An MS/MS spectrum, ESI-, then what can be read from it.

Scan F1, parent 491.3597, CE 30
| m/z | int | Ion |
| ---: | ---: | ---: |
| 141.005 | 61 | C2H5O7- |
| 233.210 | 54 |  |
| 246.272 | 52 |  |
| 391.233 | 100 | C19H35O8- |
| 445.353 | 94 | C25H49O6- loss of CH2O2 |
Interpretation: The ion is C26H51O8-. Observed at 11.2 min.

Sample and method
Source: Homo sapiens
Acquired on: Thermo Q Exactive HF hybrid Orbitrap
Preparation in this study: Cells extracted with methanol/MTBE; reversed-phase CSH C18 UHPLC with Q Exactive HF Orbitrap, positive and negative ESI; MS-DIAL processing.
Sample: treatment: fatty acid supplementation; time: 12 days; method: reversed phase C18, negative mode; mass range: lowmz; material: iPSC-derived cardiomyocytes; genotype: wild type
Data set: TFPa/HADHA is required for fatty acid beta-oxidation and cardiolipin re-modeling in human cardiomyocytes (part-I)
